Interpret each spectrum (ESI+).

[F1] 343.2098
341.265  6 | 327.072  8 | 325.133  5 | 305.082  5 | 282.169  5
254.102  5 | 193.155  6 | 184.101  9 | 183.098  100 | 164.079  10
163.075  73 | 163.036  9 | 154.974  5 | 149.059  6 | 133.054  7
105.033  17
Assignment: Ion formula C16H32NaO6+; adduct and structure open. Estimated probability 0.97. tR 1.3 min.
Peak assignments: 105.033: C7H5O+ | 149.059: C9H9O2+ | 163.075: C10H11O2+ | 193.155: C11H22NaO+

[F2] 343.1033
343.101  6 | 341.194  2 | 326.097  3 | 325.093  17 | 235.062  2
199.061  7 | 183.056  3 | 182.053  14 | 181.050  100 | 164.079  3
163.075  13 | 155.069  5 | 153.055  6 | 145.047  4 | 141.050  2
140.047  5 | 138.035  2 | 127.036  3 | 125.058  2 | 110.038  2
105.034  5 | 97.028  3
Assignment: Ion formula C15H19O9+; adduct and structure open. Class: Tannins. Estimated probability 1.00. tR 2.8 min.
Peak assignments: 105.034: C7H5O+ | 153.055: C8H9O3+ | 155.069: C8H11O3+ | 163.075: C10H11O2+ | 181.050: C9H9O4+ | 199.061: C9H11O5+ | 325.093: C15H17O8+ (loss of H2O) | 343.101: C15H19O9+ (precursor)

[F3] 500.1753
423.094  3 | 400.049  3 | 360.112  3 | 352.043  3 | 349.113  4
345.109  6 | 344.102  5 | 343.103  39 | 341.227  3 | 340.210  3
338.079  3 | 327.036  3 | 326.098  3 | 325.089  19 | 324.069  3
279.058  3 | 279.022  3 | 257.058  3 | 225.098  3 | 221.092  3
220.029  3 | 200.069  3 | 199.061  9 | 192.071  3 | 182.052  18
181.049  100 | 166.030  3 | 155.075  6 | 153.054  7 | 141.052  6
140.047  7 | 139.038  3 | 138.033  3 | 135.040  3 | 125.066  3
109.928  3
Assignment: Ion C22H30NO12+, likely [M+NH4]+ of C22H26O12; structure open. Class: Tannins. Estimated probability 0.94. tR 2.8 min.
Candidates for C22H26O12 [M+NH4]+, with the chance of each: 4-Hydroxy-2-methoxyphenol 1-O-(6-O-syringoyl)glucoside, COc1cc(O)ccc1OC1OC(COC(=O)c2cc(OC)c(O)c(OC)c2)C(O)C(O)C1O, p=23% | COc1cc(OC2OC(COC(=O)c3cc(OC)c(O)c(OC)c3)C(O)C(O)C2O)ccc1O, p=12% | none of these, p=65%
Peak assignments: 141.052: C7H9O3+ | 153.054: C8H9O3+ | 181.049: C9H9O4+ | 199.061: C9H11O5+ | 325.089: C15H17O8+ | 343.103: C15H19O9+

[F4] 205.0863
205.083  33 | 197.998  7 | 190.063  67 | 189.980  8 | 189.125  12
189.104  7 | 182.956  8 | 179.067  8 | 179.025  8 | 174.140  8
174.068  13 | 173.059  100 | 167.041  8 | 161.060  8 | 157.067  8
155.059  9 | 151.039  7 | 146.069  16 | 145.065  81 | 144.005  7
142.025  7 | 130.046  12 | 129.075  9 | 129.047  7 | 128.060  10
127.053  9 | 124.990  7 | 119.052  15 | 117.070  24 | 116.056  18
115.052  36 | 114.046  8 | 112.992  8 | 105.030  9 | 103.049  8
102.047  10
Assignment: Ion formula C12H13O3+; adduct and structure open. Estimated probability 0.99. tR 3.0 min.
Peak assignments: 115.052: C9H7+ (loss of C3H6O3) | 117.070: C9H9+ (loss of C3H4O3) | 127.053: C10H7+ (loss of C2H6O3) | 145.065: C10H9O+ (loss of C2H4O2) | 151.039: C8H7O3+ (loss of C4H6) | 161.060: C10H9O2+ (loss of C2H4O) | 173.059: C11H9O2+ (loss of CH4O) | 205.083: C12H13O3+ (precursor)

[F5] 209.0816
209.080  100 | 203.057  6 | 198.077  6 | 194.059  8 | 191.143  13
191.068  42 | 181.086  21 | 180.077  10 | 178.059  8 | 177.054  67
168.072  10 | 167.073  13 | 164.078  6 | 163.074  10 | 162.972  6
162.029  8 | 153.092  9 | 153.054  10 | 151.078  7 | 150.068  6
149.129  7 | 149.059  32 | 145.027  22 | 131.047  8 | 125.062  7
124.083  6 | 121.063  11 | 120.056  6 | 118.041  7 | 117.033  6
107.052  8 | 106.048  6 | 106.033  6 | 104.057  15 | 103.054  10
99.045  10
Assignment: Ion formula C11H13O4+; adduct and structure open. Estimated probability 1.00. tR 3.0 min.
Candidates for C11H12O4 [M+H]+, with the chance of each: Sinapaldehyde, COc1cc(C=CC=O)cc(OC)c1O, p=44% | none of these, p=56%
Peak assignments: 99.045: C5H7O2+ | 103.054: C8H7+ | 117.033: C8H5O+ (loss of C3H8O3) | 121.063: C8H9O+ (loss of C3H4O3) | 131.047: C9H7O+ (loss of C2H6O3) | 145.027: C9H5O2+ (loss of C2H8O2) | 149.059: C9H9O2+ (loss of C2H4O2) | 153.054: C8H9O3+ (loss of C3H4O) | 163.074: C10H11O2+ (loss of CH2O2) | 177.054: C10H9O3+ (loss of CH4O) | 181.086: C10H13O3+ (loss of CO) | 191.068: C11H11O3+ (loss of H2O) | 209.080: C11H13O4+ (precursor)

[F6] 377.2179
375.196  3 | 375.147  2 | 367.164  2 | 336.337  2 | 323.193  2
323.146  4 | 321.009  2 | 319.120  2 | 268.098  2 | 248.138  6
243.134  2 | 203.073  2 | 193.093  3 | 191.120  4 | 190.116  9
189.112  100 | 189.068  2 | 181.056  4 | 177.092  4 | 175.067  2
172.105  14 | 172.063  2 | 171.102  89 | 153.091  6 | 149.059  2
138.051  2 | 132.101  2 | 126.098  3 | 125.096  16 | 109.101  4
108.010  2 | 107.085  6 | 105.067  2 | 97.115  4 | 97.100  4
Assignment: Ion formula C18H33O8+; adduct and structure open. Estimated probability 1.00. tR 3.1 min.
Peak assignments: 107.085: C8H11+ | 125.096: C8H13O+ | 153.091: C9H13O2+ | 171.102: C9H15O3+ | 177.092: C11H13O2+ | 189.112: C9H17O4+

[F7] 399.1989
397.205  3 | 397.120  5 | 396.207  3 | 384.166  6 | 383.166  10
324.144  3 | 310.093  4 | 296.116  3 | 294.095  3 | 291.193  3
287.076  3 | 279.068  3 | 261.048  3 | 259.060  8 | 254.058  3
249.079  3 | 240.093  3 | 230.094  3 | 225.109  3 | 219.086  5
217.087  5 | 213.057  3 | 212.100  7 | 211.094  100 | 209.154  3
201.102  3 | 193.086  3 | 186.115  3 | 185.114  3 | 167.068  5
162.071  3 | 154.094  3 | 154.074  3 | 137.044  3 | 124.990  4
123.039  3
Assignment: Ion formula C18H32NaO8+; adduct and structure open. Another ion of the same compound would help confirm this. Estimated probability 0.92. tR 3.1 min.
Peak assignments: 217.087: C13H13O3+ | 219.086: C9H15O6+ | 383.166: C17H28NaO8+ (loss of CH4)

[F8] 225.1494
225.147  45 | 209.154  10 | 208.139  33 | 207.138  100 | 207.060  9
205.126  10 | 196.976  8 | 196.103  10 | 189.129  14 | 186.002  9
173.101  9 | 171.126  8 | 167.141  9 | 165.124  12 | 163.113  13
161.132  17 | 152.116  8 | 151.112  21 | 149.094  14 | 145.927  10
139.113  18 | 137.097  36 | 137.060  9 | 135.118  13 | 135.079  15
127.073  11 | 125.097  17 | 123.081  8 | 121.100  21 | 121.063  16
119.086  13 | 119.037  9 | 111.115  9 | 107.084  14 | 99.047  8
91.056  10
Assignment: Ion formula C13H21O3+; adduct and structure open. Estimated probability 0.92. tR 3.1 min.
Peak assignments: 107.084: C8H11+ | 111.115: C8H15+ | 119.086: C9H11+ | 121.063: C8H9O+ | 121.100: C9H13+ | 123.081: C8H11O+ | 125.097: C8H13O+ | 127.073: C7H11O2+ (loss of C6H10O) | 135.079: C9H11O+ (loss of C4H10O2) | 135.118: C10H15+ (loss of C3H6O3) | 137.060: C8H9O2+ (loss of C5H12O) | 137.097: C9H13O+ (loss of C4H8O2) | 149.094: C10H13O+ (loss of C3H8O2) | 151.112: C10H15O+ (loss of C3H6O2) | 161.132: C12H17+ (loss of CH2O2 + H2O) | 167.141: C11H19O+ (loss of C2H2O2) | 207.138: C13H19O2+ (loss of H2O) | 225.147: C13H21O3+ (precursor)

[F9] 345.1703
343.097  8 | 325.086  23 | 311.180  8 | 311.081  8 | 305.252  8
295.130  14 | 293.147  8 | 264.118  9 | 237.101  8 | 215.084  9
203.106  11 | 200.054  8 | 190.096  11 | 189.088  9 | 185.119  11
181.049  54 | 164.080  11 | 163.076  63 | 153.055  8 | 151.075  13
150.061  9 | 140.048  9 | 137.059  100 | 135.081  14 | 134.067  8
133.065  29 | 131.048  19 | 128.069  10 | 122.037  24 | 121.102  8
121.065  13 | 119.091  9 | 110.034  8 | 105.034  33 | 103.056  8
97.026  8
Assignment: Ion formula C20H25O5+; adduct and structure open. Estimated probability 1.00. tR 3.2 min.
Candidates, with the chance of each: Secoisolariciresinol, COc1cc(CC(CO)C(CO)Cc2ccc(O)c(OC)c2)ccc1O as [M+H-H2O]+, p=25% | 3,4-Divanillyltetrahydrofuran, COc1cc(CC2COCC2Cc2ccc(O)c(OC)c2)ccc1O as [M+H]+, p=9% | none of these, p=66%
Peak assignments: 97.026: C5H5O2+ | 105.034: C7H5O+ | 121.065: C8H9O+ | 121.102: C9H13+ | 131.048: C9H7O+ | 133.065: C9H9O+ | 135.081: C9H11O+ | 137.059: C8H9O2+ | 151.075: C9H11O2+ | 153.055: C8H9O3+ | 163.076: C10H11O2+ | 181.049: C9H9O4+ | 189.088: C12H13O2+ | 203.106: C13H15O2+ | 215.084: C17H11+ | 295.130: C19H19O3+ (loss of CH6O2)

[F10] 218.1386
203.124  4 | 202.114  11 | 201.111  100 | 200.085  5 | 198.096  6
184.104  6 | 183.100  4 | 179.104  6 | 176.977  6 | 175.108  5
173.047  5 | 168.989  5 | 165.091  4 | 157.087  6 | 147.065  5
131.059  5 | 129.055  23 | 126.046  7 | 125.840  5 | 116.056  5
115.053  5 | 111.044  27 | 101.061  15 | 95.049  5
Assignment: Ion C10H20NO4+, likely [M+NH4]+ of C10H16O4; structure open. Estimated probability 0.92. tR 3.4 min.
Candidates for C10H16O4 [M+NH4]+, with the chance of each: 1,6-dioxacyclododecane-7,12-dione, O=C1CCCCC(=O)OCCCCO1, p=16% | 2,2-dimethyl-1,4-dioxecane-5,10-dione, CC1(C)COC(=O)CCCCC(=O)O1, p=14% | 2,3-dimethyl-1,4-dioxecane-5,10-dione, CC1OC(=O)CCCCC(=O)OC1C, p=11% | none of these, p=59%
Peak assignments: 95.049: C6H7O+ | 101.061: C5H9O2+ | 111.044: C6H7O2+ | 115.053: C9H7+ | 129.055: C6H9O3+ (loss of C4H11NO) | 147.065: C6H11O4+ (loss of C4H9N) | 165.091: C10H13O2+ (loss of 2 H2O + NH3) | 183.100: C10H15O3+ (loss of H2O + NH3) | 201.111: C10H17O4+ (loss of NH3)

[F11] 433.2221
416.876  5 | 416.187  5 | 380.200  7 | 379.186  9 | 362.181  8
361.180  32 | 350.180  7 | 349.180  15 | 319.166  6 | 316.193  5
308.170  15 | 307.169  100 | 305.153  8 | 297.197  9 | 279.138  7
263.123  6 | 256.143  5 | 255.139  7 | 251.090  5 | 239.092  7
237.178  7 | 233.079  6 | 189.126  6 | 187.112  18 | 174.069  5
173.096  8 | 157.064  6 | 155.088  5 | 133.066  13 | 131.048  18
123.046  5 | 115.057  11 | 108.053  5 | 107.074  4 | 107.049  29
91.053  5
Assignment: Ion C24H33O7+, likely [M+H]+ of C24H32O7; structure open. Estimated probability 0.94. tR 3.5 min.
Peak assignments: 91.053: C7H7+ | 107.049: C7H7O+ | 131.048: C9H7O+ | 157.064: C11H9O+ | 173.096: C12H13O+ | 187.112: C13H15O+ | 189.126: C13H17O+ | 233.079: C13H13O4+ | 239.092: C12H15O5+ | 251.090: C13H15O5+ | 255.139: C17H19O2+ | 305.153: C21H21O2+ | 307.169: C21H23O2+ | 319.166: C22H23O2+ | 349.180: C23H25O3+ (loss of CH8O4) | 361.180: C24H25O3+ (loss of H8O4) | 379.186: C24H27O4+ (loss of 3 H2O)

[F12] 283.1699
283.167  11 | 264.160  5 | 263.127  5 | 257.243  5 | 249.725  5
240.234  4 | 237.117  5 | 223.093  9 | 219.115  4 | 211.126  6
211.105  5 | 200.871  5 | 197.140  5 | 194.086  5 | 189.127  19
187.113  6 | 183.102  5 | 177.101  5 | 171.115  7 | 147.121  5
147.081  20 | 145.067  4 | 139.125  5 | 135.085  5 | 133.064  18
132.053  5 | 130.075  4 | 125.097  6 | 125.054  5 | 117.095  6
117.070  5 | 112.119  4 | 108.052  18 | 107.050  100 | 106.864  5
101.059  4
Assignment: Ion formula C19H23O2+; adduct and structure open. Estimated probability 0.97. tR 3.5 min.
Peak assignments: 101.059: C5H9O2+ | 107.050: C7H7O+ | 117.070: C9H9+ | 125.097: C8H13O+ | 133.064: C9H9O+ | 147.081: C10H11O+ | 171.115: C13H15+ | 187.113: C13H15O+ (loss of C6H8O) | 189.127: C13H17O+ (loss of C6H6O) | 219.115: C17H15+ (loss of C2H8O2) | 283.167: C19H23O2+ (precursor)

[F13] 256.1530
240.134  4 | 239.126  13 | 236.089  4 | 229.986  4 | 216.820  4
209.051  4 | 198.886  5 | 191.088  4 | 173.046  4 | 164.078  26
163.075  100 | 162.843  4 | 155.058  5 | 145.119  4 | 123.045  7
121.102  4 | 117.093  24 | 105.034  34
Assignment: Ion C13H22NO4+, likely [M+NH4]+ of C13H18O4; structure open. Estimated probability 0.95. tR 4.1 min.
Candidates for C13H18O4 [M+NH4]+, with the chance of each: 1-(2-hydroxypropoxy)propan-2-yl benzoate, CC(O)COCC(C)OC(=O)c1ccccc1, p=28% | 1-(1-hydroxypropan-2-yloxy)propan-2-yl benzoate, CC(CO)OCC(C)OC(=O)c1ccccc1, p=9% | 2-(2-hydroxypropoxy)propyl benzoate, CC(O)COC(C)COC(=O)c1ccccc1, p=7% | 2-(1-hydroxypropan-2-yloxy)propyl benzoate, CC(CO)OC(C)COC(=O)c1ccccc1, p=3% | none of these, p=53%
Peak assignments: 105.034: C7H5O+ | 121.102: C9H13+ | 123.045: C7H7O2+ | 163.075: C10H11O2+ (loss of C3H11NO2) | 239.126: C13H19O4+ (loss of NH3)

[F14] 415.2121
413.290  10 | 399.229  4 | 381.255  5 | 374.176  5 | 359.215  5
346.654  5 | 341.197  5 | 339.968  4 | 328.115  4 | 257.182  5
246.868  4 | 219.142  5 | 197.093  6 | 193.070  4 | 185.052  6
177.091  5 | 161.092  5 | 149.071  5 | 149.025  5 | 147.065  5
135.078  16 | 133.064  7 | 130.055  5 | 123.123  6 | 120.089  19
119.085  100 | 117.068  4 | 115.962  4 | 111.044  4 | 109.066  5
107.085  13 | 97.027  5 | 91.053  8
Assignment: Ion formula C24H31O6+; adduct and structure open. Estimated probability 0.94. tR 5.1 min.
Peak assignments: 91.053: C7H7+ | 97.027: C5H5O2+ | 107.085: C8H11+ | 111.044: C6H7O2+ | 119.085: C9H11+ | 133.064: C9H9O+ | 135.078: C9H11O+ | 147.065: C6H11O4+ | 177.091: C11H13O2+ | 193.070: C7H13O6+ | 197.093: C14H13O+

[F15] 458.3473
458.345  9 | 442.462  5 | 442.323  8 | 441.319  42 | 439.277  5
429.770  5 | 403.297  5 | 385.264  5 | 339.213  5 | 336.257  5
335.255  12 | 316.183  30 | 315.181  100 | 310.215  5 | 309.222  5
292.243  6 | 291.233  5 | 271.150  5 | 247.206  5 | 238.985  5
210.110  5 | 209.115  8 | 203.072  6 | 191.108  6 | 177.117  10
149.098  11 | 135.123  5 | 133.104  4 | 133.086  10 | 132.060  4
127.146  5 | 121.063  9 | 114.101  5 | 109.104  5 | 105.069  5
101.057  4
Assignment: Ion C25H48NO6+, likely [M+NH4]+ of C25H44O6; structure open. Estimated probability 0.91. tR 6.4 min.
Candidates for C25H44O6 [M+NH4]+, with the chance of each: CCCCCCC(C)(C)c1ccc(OCCOCCOCCOCCOCCO)cc1, p=42% | CCCCCCCCCc1ccc(OCCOCCOCCOCCOCCO)cc1, p=6% | CCCCCC(C)(CC)c1ccc(OCCOCCOCCOCCOCCO)cc1, p=4% | none of these, p=48%
Peak assignments: 105.069: C8H9+ | 121.063: C8H9O+ | 127.146: C9H19+ | 191.108: C12H15O2+ | 209.115: C12H17O3+ | 210.110: C11H16NO3+ | 247.206: C17H27O+ | 271.150: C14H23O5+ | 315.181: C16H27O6+ | 441.319: C25H45O6+ (loss of NH3) | 458.345: C25H48NO6+ (precursor)

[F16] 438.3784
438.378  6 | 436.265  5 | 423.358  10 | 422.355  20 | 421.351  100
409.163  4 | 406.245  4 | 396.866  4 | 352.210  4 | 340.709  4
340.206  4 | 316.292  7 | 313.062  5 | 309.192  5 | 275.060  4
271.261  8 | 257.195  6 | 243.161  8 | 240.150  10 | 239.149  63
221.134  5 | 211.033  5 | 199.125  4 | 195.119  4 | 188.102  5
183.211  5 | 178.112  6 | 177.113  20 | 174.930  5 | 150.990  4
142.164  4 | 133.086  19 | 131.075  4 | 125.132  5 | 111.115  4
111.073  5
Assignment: Ion C23H52NO6+, likely [M+NH4]+ of C23H48O6; structure open. Class: Organooxygen compounds. Estimated probability 0.90. tR 6.6 min.
Candidates for C23H48O6 [M+NH4]+, with the chance of each: 2-[2-[2-[2-(2-tridecoxyethoxy)ethoxy]ethoxy]ethoxy]ethanol, CCCCCCCCCCCCCOCCOCCOCCOCCOCCO, p=37% | CCCCCCCCCCC(C)COCCOCCOCCOCCOCCO (in silico), p=3% | none of these, p=60%
Peak assignments: 111.115: C8H15+ | 125.132: C9H17+ | 183.211: C13H27+ | 239.149: C10H23O6+ | 421.351: C23H49O6+ (loss of NH3) | 438.378: C23H52NO6+ (precursor)

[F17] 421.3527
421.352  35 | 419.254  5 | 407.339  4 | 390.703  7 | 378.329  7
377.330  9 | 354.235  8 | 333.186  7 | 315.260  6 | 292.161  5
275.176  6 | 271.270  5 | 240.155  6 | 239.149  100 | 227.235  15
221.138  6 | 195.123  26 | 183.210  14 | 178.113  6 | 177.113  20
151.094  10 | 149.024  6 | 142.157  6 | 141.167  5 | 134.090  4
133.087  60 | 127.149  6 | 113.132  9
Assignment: Ion C23H49O6+, likely [M+H]+ of C23H48O6; structure open. Estimated probability 0.93. tR 6.7 min.
Candidates for C23H48O6 [M+H]+, with the chance of each: 2-[2-[2-[2-(2-tridecoxyethoxy)ethoxy]ethoxy]ethoxy]ethanol, CCCCCCCCCCCCCOCCOCCOCCOCCOCCO, p=16% | CC(C)CCCCCCCCCCOCCOCCOCCOCCOCCO, p=4% | none of these, p=80%
Peak assignments: 113.132: C8H17+ | 127.149: C9H19+ | 151.094: C6H15O4+ | 183.210: C13H27+ | 195.123: C8H19O5+ | 227.235: C15H31O+ | 239.149: C10H23O6+ | 421.352: C23H49O6+ (precursor)

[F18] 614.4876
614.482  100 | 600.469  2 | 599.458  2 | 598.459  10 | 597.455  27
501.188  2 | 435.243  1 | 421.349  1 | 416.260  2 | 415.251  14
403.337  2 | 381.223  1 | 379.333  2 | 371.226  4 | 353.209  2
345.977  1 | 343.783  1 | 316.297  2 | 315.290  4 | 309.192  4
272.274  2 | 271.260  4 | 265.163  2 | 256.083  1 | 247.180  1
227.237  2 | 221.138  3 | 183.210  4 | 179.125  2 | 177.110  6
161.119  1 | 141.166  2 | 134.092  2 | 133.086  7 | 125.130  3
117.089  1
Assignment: Ion C31H68NO10+, likely [M+NH4]+ of C31H64O10; structure open. Class: Organooxygen compounds. Estimated probability 0.94. tR 6.8 min.
Candidates for C31H64O10 [M+NH4]+, with the chance of each: CCCCCCCCCCCCCOCCOCCOCCOCCOCCOCCOCCOCCOCCO, p=30% | CC(C)CCCCCCCCCCOCCOCCOCCOCCOCCOCCOCCOCCOCCO, p=7% | CCCCCCCCCCC(C)COCCOCCOCCOCCOCCOCCOCCOCCOCCO, p=6% | none of these, p=57%
Peak assignments: 117.089: C6H13O2+ | 125.130: C9H17+ | 133.086: C6H13O3+ | 177.110: C8H17O4+ | 179.125: C8H19O4+ | 183.210: C13H27+ | 221.138: C10H21O5+ | 227.237: C15H31O+ | 265.163: C12H25O6+ | 271.260: C17H35O2+ | 315.290: C19H39O3+ | 316.297: C22H38N+ | 371.226: C16H35O9+ | 415.251: C18H39O10+ | 421.349: C23H49O6+ | 597.455: C31H65O10+ (loss of NH3) | 614.482: C31H68NO10+ (precursor)

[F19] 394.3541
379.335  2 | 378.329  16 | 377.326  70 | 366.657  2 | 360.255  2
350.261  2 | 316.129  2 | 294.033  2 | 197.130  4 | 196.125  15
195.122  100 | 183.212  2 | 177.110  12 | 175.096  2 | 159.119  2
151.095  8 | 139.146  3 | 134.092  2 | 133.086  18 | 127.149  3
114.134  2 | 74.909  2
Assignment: Ion C21H48NO5+, likely [M+NH4]+ of C21H44O5; structure open. Class: Organooxygen compounds. Estimated probability 0.91. tR 6.8 min.
Candidates for C21H44O5 [M+NH4]+, with the chance of each: 2-[2-[2-(2-tridecoxyethoxy)ethoxy]ethoxy]ethanol, CCCCCCCCCCCCCOCCOCCOCCOCCO, p=25% | 2-[2-[2-[2-(11-methyldodecoxy)ethoxy]ethoxy]ethoxy]ethanol, CC(C)CCCCCCCCCCOCCOCCOCCOCCO, p=3% | none of these, p=72%
Peak assignments: 151.095: C6H15O4+ | 195.122: C8H19O5+ | 377.326: C21H45O5+ (loss of NH3)

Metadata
Organism or sample type: Homo sapiens
Instrument: maXis
Material: skin swab
Study: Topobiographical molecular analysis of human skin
